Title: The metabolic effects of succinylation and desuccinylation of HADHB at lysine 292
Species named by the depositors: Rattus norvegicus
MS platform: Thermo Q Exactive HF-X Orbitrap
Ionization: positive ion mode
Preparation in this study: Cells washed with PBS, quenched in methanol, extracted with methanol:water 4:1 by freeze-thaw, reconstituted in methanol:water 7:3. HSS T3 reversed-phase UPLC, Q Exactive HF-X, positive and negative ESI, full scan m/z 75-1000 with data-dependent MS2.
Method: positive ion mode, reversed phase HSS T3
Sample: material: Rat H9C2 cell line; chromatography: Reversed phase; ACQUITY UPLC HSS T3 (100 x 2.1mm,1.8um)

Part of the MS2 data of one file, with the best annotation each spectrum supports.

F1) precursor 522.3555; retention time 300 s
strong (>30%): 86.0969 [C5H12N+] 104.1074 [C5H14NO+] 184.0728
medium (5-30%): 60.0815 [C3H10N+] 70.0656 [C4H8N+] 72.0812 [C4H10N+] 84.0815 [C5H10N+] 88.0398 [C3H6NO2+] 125.0007 [C2H6O4P+]
weak (<5%): 67.0549 69.0704 81.0704 84.0453 95.0858 110.0721 120.0815 129.1034 337.2740
-> Lipid: LPC 18:1 (C26H52NO7P, [M+H]+).

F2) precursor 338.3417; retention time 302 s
strong (>30%): 55.0547 [C4H7+] 57.0704 [C4H9+] 67.0548 [C5H7+] 69.0704 [C5H9+] 71.0861 [C5H11+] 81.0704 [C6H9+] 83.0858 [C6H11+] 84.0444 93.0700 [C7H9+] 95.0859 [C7H11+] 97.1021 [C7H13+] 107.0861 [C8H11+] 109.1014 [C8H13+] 111.1174 [C8H15+] 114.0914 [C6H12NO+] 121.1011 [C9H13+] 135.1163
medium (5-30%): 70.0657 72.0814 79.0550 85.1015 [C6H13+] 86.0610 [C4H8NO+] 97.0651 [C6H9O+] 100.0756 [C5H10NO+] 101.0597 105.0698 [C8H9+] 106.9859 111.0807 [C7H11O+] 123.1170 [C9H15+] 130.0503 145.0622 149.1316 161.1322 281.1704 303.3052 338.3404 [precursor]
-> [M+H]+ of FA 22:1 amide, C22H43NO; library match, given at the level the spectrum supports. Double-bond position and branching are not determined. Compound class: fatty acid amide.

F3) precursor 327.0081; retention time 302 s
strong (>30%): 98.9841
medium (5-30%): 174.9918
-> Ion formula C9H19Cl3O4P+; adduct and structure open. Likely class: Organic phosphoric acids and derivatives. Confidence 0.98.
Structure candidates for C9H18Cl3O4P [M+H]+, most likely first: Tris(1-chloro-2-propyl)phosphate, CC(CCl)OP(=O)(OC(C)CCl)OC(C)CCl, p=0.28; bis(1-chloropropan-2-yl) 2-chloropropyl phosphate, CC(Cl)COP(=O)(OC(C)CCl)OC(C)CCl, p=0.05; Tris(2-chloropropyl) phosphate, CC(Cl)COP(=O)(OCC(C)Cl)OCC(C)Cl, p=0.04; none of these, p=0.63

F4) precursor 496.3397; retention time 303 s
strong (>30%): 104.1074 [C5H14NO+] 184.0728
medium (5-30%): 60.0813 [C3H10N+] 86.0969 [C5H12N+] 125.0005 [C2H6O4P+]
weak (<5%): 70.0657 71.0860 84.0817 88.0400 120.0815 185.0772 311.2610 478.3293
-> Lipid: LPC 16:0 (C24H50NO7P, [M+H]+). The spectrum gives chain length, not branching or attachment site.

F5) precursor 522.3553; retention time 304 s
strong (>30%): 86.0970 [C5H12N+] 104.1076 [C5H14NO+] 184.0730 [C9H12O4+•]
medium (5-30%): 60.0814 [C3H10N+] 70.0657 [C4H8N+] 88.0400 [C3H6NO2+] 124.9994 [C2H6O4P+]
weak (<5%): 67.0549 69.0704 72.0814 81.0704 84.0445 84.0808 [C5H10N+] 95.0858 98.9840 106.0501 110.0721 120.0801 129.1015 185.0772 337.2740 504.3433
-> LPC 18:1, C26H52NO7P, [M+H]+; lysophosphatidylcholine by its class-specific fragments.

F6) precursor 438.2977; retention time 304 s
strong (>30%): 266.2854 [C18H36N+] 284.2926
medium (5-30%): 55.0548 [C4H7+] 56.0500 [C3H6N+] 57.0705 [C4H9+] 58.0659 [C3H8N+] 67.0549 [C5H7+] 69.0704 [C5H9+] 70.0657 [C4H8N+] 74.0065 83.0859 [C6H11+] 84.0816 [C5H10N+] 136.0622 252.1356 267.2871 270.1143 301.0385 340.1528 364.2595 368.1868
weak (<5%): 71.0860 81.0704 [C6H9+] 86.0970 [C5H12N+] 95.0858 97.1010 [C7H13+] 98.0978 98.9841 129.1034 130.0503 154.1585 177.0324 271.1134 272.2141 284.3246 285.2946 420.2862
-> C21H45NO6P+; most likely C21H44NO6P as [M+H]+. No structure assigned. Likely class: Glycerophospholipids. Confidence 0.92.
Structure candidates for C21H44NO6P [M+H]+, most likely first: CCCCCCCCCCCCCCC=CNCCOP(=O)(O)OCC(O)CO (in silico), p=0.06; CCCCCCCCCCCCCCC=COCC(CO)OP(=O)(O)OCCN, p=0.05; none of these, p=0.89

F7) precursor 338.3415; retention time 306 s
strong (>30%): 55.0548 [C4H7+] 57.0705 [C4H9+] 67.0549 [C5H7+] 69.0704 [C5H9+] 71.0860 [C5H11+] 81.0705 [C6H9+] 83.0859 [C6H11+] 85.1013 [C6H13+] 93.0699 [C7H9+] 95.0860 [C7H11+] 97.1012 [C7H13+] 107.0861 [C8H11+] 109.1019 [C8H13+] 111.1171 [C8H15+] 121.1009 [C9H13+] 135.1163 338.3396 [precursor]
medium (5-30%): 57.0340 [C3H5O+] 72.0814 84.0445 97.0651 [C6H9O+] 100.0755 [C5H10NO+] 101.0597 106.9859 111.0807 [C7H11O+] 114.0914 [C6H12NO+] 123.1170 [C9H15+] 128.1061 130.0503 136.0622 137.1316 145.0622 149.1316 255.0925 292.8438 303.3052
-> Lipid FA 22:1 amide (C22H43NO, [M+H]+), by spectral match.

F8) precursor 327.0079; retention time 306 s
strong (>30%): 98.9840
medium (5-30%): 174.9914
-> Ion formula C9H19Cl3O4P+; adduct and structure open. Likely class: Organic phosphoric acids and derivatives. Confidence 0.98.
Structure candidates for C9H18Cl3O4P [M+H]+, most likely first: Tris(1-chloro-2-propyl)phosphate, CC(CCl)OP(=O)(OC(C)CCl)OC(C)CCl, p=0.28; bis(1-chloropropan-2-yl) 2-chloropropyl phosphate, CC(Cl)COP(=O)(OC(C)CCl)OC(C)CCl, p=0.05; Tris(2-chloropropyl) phosphate, CC(Cl)COP(=O)(OCC(C)Cl)OCC(C)Cl, p=0.04; none of these, p=0.63

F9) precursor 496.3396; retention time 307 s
strong (>30%): 104.1075 [C5H14NO+] 184.0729 [C9H12O4+•]
medium (5-30%): 60.0814 [C3H10N+] 86.0970 [C5H12N+] 124.9991
weak (<5%): 57.0705 70.0657 71.0738 72.0814 81.0704 84.0809 88.0400 311.2552 313.2751 478.3293
-> Fragments are those of a lysophosphatidylcholine. Mass fits LPC 16:0, C24H50NO7P, as [M+H]+.

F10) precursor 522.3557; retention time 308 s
strong (>30%): 86.0971 [C5H12N+] 104.1077 [C5H14NO+] 184.0731 [C5H15NO4P+]
medium (5-30%): 60.0816 [C3H10N+] 70.0658 [C4H8N+] 124.9995 [C2H6O4P+]
weak (<5%): 67.0549 69.0704 81.0704 84.0810 88.0403 [C3H6NO2+] 95.0858 110.0708 129.1024 185.0772 337.2740
-> LPC 18:1, C26H52NO7P, [M+H]+; lysophosphatidylcholine by its class-specific fragments.

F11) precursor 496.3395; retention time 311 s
strong (>30%): 104.1077 [C5H14NO+] 184.0732 [C5H15NO4P+]
medium (5-30%): 60.0815 [C3H10N+] 86.0971 [C5H12N+] 124.9994 [C2H6O4P+]
weak (<5%): 70.0657 84.0809 88.0400 105.1103 185.0768 311.2552 478.3293
-> Level 3: LPC 16:0 | C24H50NO7P | [M+H]+.

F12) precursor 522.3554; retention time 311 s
strong (>30%): 86.0971 [C5H12N+] 104.1077 [C5H14NO+] 184.0731 [C5H15NO4P+]
medium (5-30%): 60.0815 [C3H10N+] 88.0400 [C3H6NO2+] 124.9994 [C2H6O4P+]
weak (<5%): 67.0549 69.0704 70.0657 81.0704 84.0810 95.0858 98.9840 129.1018 337.2740
-> Level 3: LPC 18:1 | C26H52NO7P | [M+H]+.

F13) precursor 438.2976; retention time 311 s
strong (>30%): 266.2856 [C18H36N+] 284.2934
medium (5-30%): 57.0705 [C4H9+] 69.0704 [C5H9+] 70.0657 [C4H8N+] 83.0859 [C6H11+] 84.0809 [C5H10N+] 86.0970 [C5H12N+] 95.0858 [C7H11+] 152.0712 [C8H10NO2+] 237.1589 267.2871 364.2595 368.1861
weak (<5%): 55.0548 [C4H7+] 56.0504 [C3H6N+] 58.0659 67.0549 71.0866 72.0814 81.0704 84.0453 97.1020 98.0967 98.9851 109.1017 129.1018 134.0605 155.0106 [C3H8O5P+] 295.6997 301.0329 318.1224 420.2862
-> C21H45NO6P+; most likely C21H44NO6P as [M+H]+. No structure assigned. Likely class: Glycerophospholipids. Confidence 0.93.
Structure candidates for C21H44NO6P [M+H]+, most likely first: CCCCCCCCCCCCCCC=CNCCOP(=O)(O)OCC(O)CO (in silico), p=0.06; CCCCCCCCCCCCCCC=COCC(CO)OP(=O)(O)OCCN, p=0.05; none of these, p=0.89

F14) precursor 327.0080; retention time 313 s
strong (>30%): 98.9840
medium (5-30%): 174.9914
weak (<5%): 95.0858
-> Ion formula C9H19Cl3O4P+; adduct and structure open. Confidence 0.98.
Structure candidates for C9H18Cl3O4P [M+H]+, most likely first: Tris(1-chloro-2-propyl)phosphate, CC(CCl)OP(=O)(OC(C)CCl)OC(C)CCl, p=0.28; bis(1-chloropropan-2-yl) 2-chloropropyl phosphate, CC(Cl)COP(=O)(OC(C)CCl)OC(C)CCl, p=0.05; Tris(2-chloropropyl) phosphate, CC(Cl)COP(=O)(OCC(C)Cl)OCC(C)Cl, p=0.04; none of these, p=0.63

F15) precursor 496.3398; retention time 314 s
strong (>30%): 86.0971 [C5H12N+] 104.1077 [C5H14NO+] 184.0731 [C5H15NO4P+]
medium (5-30%): 60.0816 [C3H10N+] 124.9994 [C2H6O4P+]
weak (<5%): 57.0705 70.0657 84.0809 88.0400 185.0772 311.2552
-> Level 3: LPC 16:0 | C24H50NO7P | [M+H]+.

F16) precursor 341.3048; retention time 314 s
strong (>30%): 57.0706 [C4H9+] 69.0705 [C5H9+] 71.0860 [C5H11+] 81.0704 [C6H9+] 85.1017 [C6H13+] 93.0701 [C7H9+] 95.0859 [C7H11+] 162.1358 174.0067 318.1220 341.3069 [precursor]
medium (5-30%): 55.0548 [C4H7+] 57.0341 [C3H5O+] 59.0608 67.0550 [C5H7+] 83.0857 [C6H11+] 85.0292 [C4H5O2+] 91.0551 [C7H7+] 94.0737 97.1010 [C7H13+] 105.0698 [C8H9+] 107.0858 [C8H11+] 109.1016 [C8H13+] 119.0847 120.0886 121.1008 [C9H13+] 135.1164 [C10H15+] 136.1201 158.0114 161.1325 [C12H17+] 170.0115 172.0262 177.1025 188.0202 202.1669 300.1090
-> Ion formula C21H41O3+; adduct and structure open. Confidence 1.00.

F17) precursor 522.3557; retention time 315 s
strong (>30%): 86.0971 [C5H12N+] 104.1076 [C5H14NO+] 184.0731 [C5H15NO4P+]
medium (5-30%): 60.0815 [C3H10N+] 124.9994 [C2H6O4P+]
weak (<5%): 67.0549 69.0703 70.0657 73.0287 81.0704 84.0808 88.0401 [C3H6NO2+] 89.0598 95.0860 98.9840 185.0772 337.2771 504.3433
-> lysophosphatidylcholine; LPC 18:1; C26H52NO7P; [M+H]+.

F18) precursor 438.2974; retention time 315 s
strong (>30%): 266.2861 [C18H36N+] 284.2941 368.1871
medium (5-30%): 55.0548 [C4H7+] 57.0705 [C4H9+] 58.0659 [C3H8N+] 67.0549 [C5H7+] 69.0704 [C5H9+] 70.0657 [C4H8N+] 81.0704 [C6H9+] 83.0867 [C6H11+] 84.0809 [C5H10N+] 86.0970 [C5H12N+] 95.0858 [C7H11+] 97.1020 [C7H13+] 152.0697 267.2871 296.1259 [C11H23NO6P+] 301.0385 364.2595 369.1899 420.2862
weak (<5%): 56.0500 71.0860 77.0723 98.0967 98.9851 [H4O4P+] 136.0622 155.0106 [C3H8O5P+] 166.1220 237.1589 266.3187 282.1091 297.1351 298.1439 310.1440
-> C21H45NO6P+; most likely C21H44NO6P as [M+H]+. No structure assigned. Likely class: Glycerophospholipids. Confidence 0.92.
Structure candidates for C21H44NO6P [M+H]+, most likely first: CCCCCCCCCCCCCCC=CNCCOP(=O)(O)OCC(O)CO (in silico), p=0.06; CCCCCCCCCCCCCCC=COCC(CO)OP(=O)(O)OCCN, p=0.05; none of these, p=0.89
